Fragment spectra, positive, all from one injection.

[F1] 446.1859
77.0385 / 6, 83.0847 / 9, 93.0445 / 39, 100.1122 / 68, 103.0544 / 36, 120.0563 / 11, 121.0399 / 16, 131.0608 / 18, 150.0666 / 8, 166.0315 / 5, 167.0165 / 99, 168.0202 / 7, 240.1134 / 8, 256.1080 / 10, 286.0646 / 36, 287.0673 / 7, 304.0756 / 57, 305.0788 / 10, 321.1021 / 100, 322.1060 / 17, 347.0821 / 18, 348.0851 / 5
Ion C21H28N5O4S+, likely [M+H]+ of C21H27N5O4S; structure open. Class: Benzene and substituted derivatives. Estimated probability 1.00. RT 12.3 min.
Assigned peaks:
347.0821 = C15H15N4O4S+ (loss of C6H13N)
321.1021 = C14H17N4O3S+
304.0756 = C14H14N3O3S+
286.0646 = C14H12N3O2S+
167.0165 = C8H7O2S+
166.0315 = C8H8NOS+
150.0666 = C7H8N3O+
131.0608 = C8H7N2+
121.0399 = C6H5N2O+
120.0563 = C6H6N3+
103.0544 = C8H7+
100.1122 = C6H14N+
93.0445 = C5H5N2+
83.0847 = C6H11+
77.0385 = C6H5+

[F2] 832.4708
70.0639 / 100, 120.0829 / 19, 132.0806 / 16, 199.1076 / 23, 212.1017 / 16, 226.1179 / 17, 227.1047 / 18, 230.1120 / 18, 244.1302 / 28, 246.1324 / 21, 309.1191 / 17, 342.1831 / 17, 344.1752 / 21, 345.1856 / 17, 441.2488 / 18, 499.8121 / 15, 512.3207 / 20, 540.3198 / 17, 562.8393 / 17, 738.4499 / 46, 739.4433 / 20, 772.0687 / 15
No annotation. RT 11.6 min.

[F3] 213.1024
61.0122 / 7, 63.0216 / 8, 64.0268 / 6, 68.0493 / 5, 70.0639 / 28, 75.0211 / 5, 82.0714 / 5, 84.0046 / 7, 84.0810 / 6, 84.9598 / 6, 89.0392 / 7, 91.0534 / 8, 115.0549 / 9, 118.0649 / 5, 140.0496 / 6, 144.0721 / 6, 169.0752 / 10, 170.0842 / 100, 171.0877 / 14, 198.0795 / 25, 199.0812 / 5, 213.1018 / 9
Ion C13H13N2O+, likely [M+H]+ of C13H12N2O; structure open. Estimated probability 0.94. RT 13.1 min.
Possible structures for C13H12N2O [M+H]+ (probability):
Harmine, COc1ccc2c(c1)[nH]c1c(C)nccc12 (22%)
7-methoxy-1-methyl-2H-pyrido[3,4-b]indole, COc1ccc2c3cc[nH]c(C)c-3nc2c1 (12%)
6-Methoxyharman, COc1ccc2[nH]c3c(C)nccc3c2c1 (8%)
something else (58%)
Assigned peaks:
213.1018 = C13H13N2O+ (precursor)
198.0795 = C12H10N2O+•
170.0842 = C11H10N2+•
169.0752 = C11H9N2+ (loss of C2H4O)
140.0496 = C10H6N+ (loss of C3H7NO)
118.0649 = C8H8N+ (loss of C5H5NO)
115.0549 = C9H7+ (loss of C4H6N2O)
91.0534 = C7H7+
89.0392 = C7H5+
68.0493 = C4H6N+

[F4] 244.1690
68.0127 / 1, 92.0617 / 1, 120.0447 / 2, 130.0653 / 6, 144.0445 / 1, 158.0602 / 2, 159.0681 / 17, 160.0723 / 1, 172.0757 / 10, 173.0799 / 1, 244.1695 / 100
Level 2: HHQ | C16H21NO | [M+H]+ | CCCCCCCc1cc(=O)c2ccccc2[nH]1. Compound class: Organoheterocyclic compounds / Quinolines and derivatives. RT 13.1 min.
Assigned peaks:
244.1695 = C16H22NO+ (precursor)
172.0757 = C11H10NO+ (piece *CCc1cc(=O)c2ccccc2[nH]1)
159.0681 = C10H9NO+•
158.0602 = C10H8NO+ (piece *Cc1cc(=O)c2ccccc2[nH]1)
144.0445 = C9H6NO+ (piece *c1cc(=O)c2ccccc2[nH]1)
130.0653 = C9H8N+
120.0447 = C7H6NO+
68.0127 = C3H2NO+

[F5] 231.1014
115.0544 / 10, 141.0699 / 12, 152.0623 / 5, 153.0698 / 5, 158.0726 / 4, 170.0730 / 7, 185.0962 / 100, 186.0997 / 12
Ion C14H15O3+, likely [M+H]+ of C14H14O3; structure open. Class: Naphthalenes. Estimated probability 1.00. RT 12.6 min.
Assigned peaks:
185.0962 = C13H13O+ (loss of CH2O2)
153.0698 = C12H9+ (loss of C2H6O3)
141.0699 = C11H9+ (loss of C3H6O3)
115.0544 = C9H7+

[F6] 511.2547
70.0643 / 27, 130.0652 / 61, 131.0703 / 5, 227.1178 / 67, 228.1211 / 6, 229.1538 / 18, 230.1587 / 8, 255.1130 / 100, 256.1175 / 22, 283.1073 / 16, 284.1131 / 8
Ion C27H35N4O6+, likely [M+H]+ of C27H34N4O6; structure open. Estimated probability 0.93. RT 11.0 min.
Assigned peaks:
284.1131 = C13H18NO6+
283.1073 = C16H15N2O3+
255.1130 = C15H15N2O2+
229.1538 = C11H21N2O3+
227.1178 = C14H15N2O+
130.0652 = C9H8N+
70.0643 = C4H8N+

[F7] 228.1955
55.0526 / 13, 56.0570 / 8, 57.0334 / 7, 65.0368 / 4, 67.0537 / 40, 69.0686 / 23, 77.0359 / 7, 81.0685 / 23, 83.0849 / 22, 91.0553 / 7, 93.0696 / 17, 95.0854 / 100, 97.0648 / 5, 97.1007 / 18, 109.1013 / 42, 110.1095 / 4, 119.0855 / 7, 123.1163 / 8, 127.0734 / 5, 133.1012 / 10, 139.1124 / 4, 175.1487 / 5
The ion is C13H26NO2+. Estimated probability 1.00. RT 12.6 min.
Assigned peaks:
175.1487 = C13H19+ (loss of 2 H2O + NH3)
139.1124 = C9H15O+ (loss of C4H11NO)
133.1012 = C10H13+ (loss of C3H13NO2)
123.1163 = C9H15+
119.0855 = C9H11+
109.1013 = C8H13+
97.1007 = C7H13+
97.0648 = C6H9O+
95.0854 = C7H11+
93.0696 = C7H9+
91.0553 = C7H7+
83.0849 = C6H11+
67.0537 = C5H7+
57.0334 = C3H5O+

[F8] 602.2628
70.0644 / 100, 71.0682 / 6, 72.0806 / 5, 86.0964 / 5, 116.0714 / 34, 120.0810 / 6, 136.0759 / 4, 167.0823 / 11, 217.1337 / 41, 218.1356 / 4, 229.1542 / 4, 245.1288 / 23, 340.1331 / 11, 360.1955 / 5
Ion C29H40N5O7S+, likely [M+H]+ of C29H39N5O7S; structure open. Class: Polypeptides. Estimated probability 0.97. RT 10.2 min.
Possible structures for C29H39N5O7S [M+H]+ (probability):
CSCCC(NC(=O)C1CCC(=O)N1)C(=O)N1CCCC1C(=O)NC(Cc1ccccc1)C(=O)N1CCCC1C(=O)O (in silico) (21%)
something else (79%)
Assigned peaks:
340.1331 = C15H22N3O4S+
245.1288 = C14H17N2O2+
229.1542 = C11H21N2O3+
217.1337 = C13H17N2O+
167.0823 = C8H11N2O2+
136.0759 = C8H10NO+
120.0810 = C8H10N+
116.0714 = C5H10NO2+
86.0964 = C5H12N+
72.0806 = C4H10N+
70.0644 = C4H8N+

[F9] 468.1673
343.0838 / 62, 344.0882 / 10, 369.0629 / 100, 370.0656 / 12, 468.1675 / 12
The ion is C21H27N5NaO4S+. Class: Benzene and substituted derivatives. Estimated probability 0.92. RT 12.4 min.
Assigned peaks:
468.1675 = C21H27N5NaO4S+ (precursor)
369.0629 = C15H14N4NaO4S+ (loss of C6H13N)
343.0838 = C14H16N4NaO3S+

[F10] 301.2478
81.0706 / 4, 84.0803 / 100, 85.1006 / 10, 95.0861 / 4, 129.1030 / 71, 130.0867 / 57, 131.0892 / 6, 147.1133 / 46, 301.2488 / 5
Lys-C10:0, C16H32N2O3, [M+H]+, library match (level 2). SMILES CCCCCCCCCC(=O)NC(CCCCN)C(=O)O The isomer C10:0 N-Acyl Lysine (CCCCCCCCCC(=O)NCCCCC(N)C(=O)O) fits about as well. RT 11.0 min.
Assigned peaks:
301.2488 = C16H33N2O3+ (precursor)
147.1133 = C6H15N2O2+
130.0867 = C6H12NO2+
129.1030 = C6H13N2O+
95.0861 = C7H11+
85.1006 = C6H13+
84.0803 = C5H10N+
81.0706 = C6H9+

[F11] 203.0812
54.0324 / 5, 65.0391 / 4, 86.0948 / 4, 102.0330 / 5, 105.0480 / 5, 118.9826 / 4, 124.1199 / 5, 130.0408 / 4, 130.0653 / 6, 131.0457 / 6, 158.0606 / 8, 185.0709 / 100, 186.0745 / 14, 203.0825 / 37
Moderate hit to Vasicinone, O=c1c2ccccc2nc2n1CCC2O; C11H10N2O2 as [M+H]+. The formula is firmer than the structure. (Diazanaphthalenes). RT 11.6 min.
Assigned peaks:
203.0825 = C11H11N2O2+ (precursor)
185.0709 = C11H9N2O+ (loss of H2O)
158.0606 = C10H8NO+ (loss of CH3NO)
130.0653 = C9H8N+ (loss of C2H3NO2)
102.0330 = C7H4N+

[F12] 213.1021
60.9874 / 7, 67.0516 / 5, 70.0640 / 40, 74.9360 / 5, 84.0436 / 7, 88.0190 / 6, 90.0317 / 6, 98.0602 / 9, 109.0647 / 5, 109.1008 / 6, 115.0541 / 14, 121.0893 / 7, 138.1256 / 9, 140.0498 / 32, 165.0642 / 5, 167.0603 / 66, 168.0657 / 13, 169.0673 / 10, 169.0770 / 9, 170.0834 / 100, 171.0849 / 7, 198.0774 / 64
Ion C13H13N2O+, likely [M+H]+ of C13H12N2O; structure open. Estimated probability 0.92. RT 11.4 min.
Possible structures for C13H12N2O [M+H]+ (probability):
6-Methoxyharman, COc1ccc2[nH]c3c(C)nccc3c2c1 (25%)
7-methoxy-1-methyl-2H-pyrido[3,4-b]indole, COc1ccc2c3cc[nH]c(C)c-3nc2c1 (8%)
Harmine, COc1ccc2c(c1)[nH]c1c(C)nccc12 (7%)
something else (60%)
Assigned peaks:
170.0834 = C11H10N2+•
169.0770 = C11H9N2+ (loss of C2H4O)
167.0603 = C11H7N2+ (loss of C2H6O)
140.0498 = C10H6N+ (loss of C3H7NO)
115.0541 = C9H7+ (loss of C4H6N2O)
109.0647 = C7H9O+
98.0602 = C5H8NO+
84.0436 = C4H6NO+

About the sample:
Organism: Pseudomonas aeruginosa
Mass spectrometer: timsTOF Pro
Preparation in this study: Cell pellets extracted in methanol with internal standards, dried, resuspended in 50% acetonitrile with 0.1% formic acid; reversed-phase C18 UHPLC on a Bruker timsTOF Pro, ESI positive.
Time: grown to OD600 about 2
Extract: methanol
Medium: LB medium
Method: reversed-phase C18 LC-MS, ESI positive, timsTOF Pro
Strain: isolate MHH17767
Material: bacterial cell pellet
Project: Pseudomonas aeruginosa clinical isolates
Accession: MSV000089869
